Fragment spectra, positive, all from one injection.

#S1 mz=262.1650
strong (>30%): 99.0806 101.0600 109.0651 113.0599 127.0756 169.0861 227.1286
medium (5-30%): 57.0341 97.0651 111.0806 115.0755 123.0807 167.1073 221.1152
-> Likely formula C12H20O5 ([M+NH4]+, ion C12H24NO5+). (p = 0.97). Eluted at 11.8 min.
Peak assignments: 57.0341: C3H5O+ | 97.0651: C6H9O+ | 99.0806: C6H11O+ | 101.0600: C5H9O2+ | 109.0651: C7H9O+ | 111.0806: C7H11O+ | 113.0599: C6H9O2+ | 115.0755: C6H11O2+ | 127.0756: C7H11O2+ | 167.1073: C10H15O2+ (loss of C2H9NO3) | 169.0861: C9H13O3+ (loss of C3H11NO2) | 227.1286: C12H19O4+ (loss of H2O + NH3)

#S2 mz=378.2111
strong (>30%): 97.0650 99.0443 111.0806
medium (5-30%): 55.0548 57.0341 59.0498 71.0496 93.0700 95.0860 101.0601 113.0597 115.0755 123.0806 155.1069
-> The ion is C17H32NO8+. (p = 0.95). Eluted at 11.9 min.
Ranked candidates for C17H28O8 [M+NH4]+: C(OCC(COCC1CO1)(COCC1CO1)COCC1CO1)C1CO1: 16% | none of these: 84%
Peak assignments: 55.0548: C4H7+ | 57.0341: C3H5O+ | 59.0498: C3H7O+ | 71.0496: C4H7O+ | 93.0700: C7H9+ | 95.0860: C7H11+ | 97.0650: C6H9O+ | 99.0443: C5H7O2+ | 101.0601: C5H9O2+ | 111.0806: C7H11O+ | 113.0597: C6H9O2+ | 115.0755: C6H11O2+ | 155.1069: C9H15O2+

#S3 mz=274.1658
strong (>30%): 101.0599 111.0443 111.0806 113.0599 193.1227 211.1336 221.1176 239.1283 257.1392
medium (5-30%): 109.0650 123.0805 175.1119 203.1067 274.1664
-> The ion is C13H24NO5+. (p = 1.00). Eluted at 11.9 min.
Peak assignments: 101.0599: C5H9O2+ | 109.0650: C7H9O+ | 111.0443: C6H7O2+ | 111.0806: C7H11O+ | 113.0599: C6H9O2+ | 175.1119: C12H15O+ (loss of CH9NO4) | 193.1227: C12H17O2+ (loss of CH7NO3) | 203.1067: C13H15O2+ (loss of H9NO3) | 211.1336: C12H19O3+ (loss of CH5NO2) | 221.1176: C13H17O3+ (loss of 2 H2O + NH3) | 239.1283: C13H19O4+ (loss of H2O + NH3) | 257.1392: C13H21O5+ (loss of NH3) | 274.1664: precursor

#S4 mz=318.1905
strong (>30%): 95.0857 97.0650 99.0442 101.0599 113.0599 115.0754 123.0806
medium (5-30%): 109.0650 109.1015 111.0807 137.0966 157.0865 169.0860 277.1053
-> Likely formula C15H24O6 ([M+NH4]+, ion C15H28NO6+). (p = 0.90). Eluted at 11.9 min.
Peak assignments: 95.0857: C7H11+ | 97.0650: C6H9O+ | 99.0442: C5H7O2+ | 101.0599: C5H9O2+ | 109.0650: C7H9O+ | 109.1015: C8H13+ | 111.0807: C7H11O+ | 113.0599: C6H9O2+ | 115.0754: C6H11O2+ | 157.0865: C8H13O3+ | 169.0860: C9H13O3+

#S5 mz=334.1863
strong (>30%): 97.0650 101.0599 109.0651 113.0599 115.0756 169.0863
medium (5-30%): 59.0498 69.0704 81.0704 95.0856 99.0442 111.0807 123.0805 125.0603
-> Likely formula C15H24O7 ([M+NH4]+, ion C15H28NO7+). (p = 0.91). Eluted at 11.9 min.
Peak assignments: 59.0498: C3H7O+ | 69.0704: C5H9+ | 81.0704: C6H9+ | 95.0856: C7H11+ | 97.0650: C6H9O+ | 99.0442: C5H7O2+ | 101.0599: C5H9O2+ | 109.0651: C7H9O+ | 111.0807: C7H11O+ | 113.0599: C6H9O2+ | 115.0756: C6H11O2+ | 125.0603: C7H9O2+ | 169.0863: C9H13O3+

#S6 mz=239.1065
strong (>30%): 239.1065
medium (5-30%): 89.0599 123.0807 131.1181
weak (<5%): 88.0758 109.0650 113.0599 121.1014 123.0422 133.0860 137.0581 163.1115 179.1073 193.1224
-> 4-(2-Hydroxyethyl)-1-piperazineethanesulfonic acid, O=S(=O)(O)CCN1CCN(CCO)CC1 or a close isomer (C8H18N2O4S, [M+H]+). (p = 1.00). Eluted at 11.9 min.
Peak assignments: 88.0758: C4H10NO+ | 89.0599: C4H9O2+ | 109.0650: C7H9O+ | 113.0599: C6H9O2+ | 131.1181: C6H15N2O+ | 133.0860: C6H13O3+ | 239.1065: precursor

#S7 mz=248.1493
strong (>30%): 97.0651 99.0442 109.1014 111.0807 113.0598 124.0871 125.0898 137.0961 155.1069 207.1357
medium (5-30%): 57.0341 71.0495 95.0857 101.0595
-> Likely formula C11H18O5 ([M+NH4]+, ion C11H22NO5+). (p = 0.91). Eluted at 11.9 min.
Peak assignments: 57.0341: C3H5O+ | 71.0495: C4H7O+ | 95.0857: C7H11+ | 97.0651: C6H9O+ | 99.0442: C5H7O2+ | 101.0595: C5H9O2+ | 109.1014: C8H13+ | 111.0807: C7H11O+ | 113.0598: C6H9O2+ | 155.1069: C9H15O2+ (loss of C2H7NO3)

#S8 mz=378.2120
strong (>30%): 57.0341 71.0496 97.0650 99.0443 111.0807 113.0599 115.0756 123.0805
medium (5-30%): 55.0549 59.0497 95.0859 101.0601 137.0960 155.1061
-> The ion is C17H32NO8+. (p = 0.91). Eluted at 11.9 min.
Ranked candidates for C17H28O8 [M+NH4]+: C(OCC(COCC1CO1)(COCC1CO1)COCC1CO1)C1CO1: 23% | none of these: 77%
Peak assignments: 55.0549: C4H7+ | 57.0341: C3H5O+ | 59.0497: C3H7O+ | 71.0496: C4H7O+ | 95.0859: C7H11+ | 97.0650: C6H9O+ | 99.0443: C5H7O2+ | 101.0601: C5H9O2+ | 111.0807: C7H11O+ | 113.0599: C6H9O2+ | 115.0756: C6H11O2+ | 155.1061: C9H15O2+

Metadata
Organism or sample type: Mus musculus
Acquired on: Q Exactive
Preparation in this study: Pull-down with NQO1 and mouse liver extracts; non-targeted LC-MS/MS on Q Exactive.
Study design: Functional metabolomics screen for NQO1 substrates using pull-down assays of recombinant NQO1 with mouse liver extracts. Runs include pull-downs, control pull-downs, blanks and pooled QC samples.
Material: liver extract
Data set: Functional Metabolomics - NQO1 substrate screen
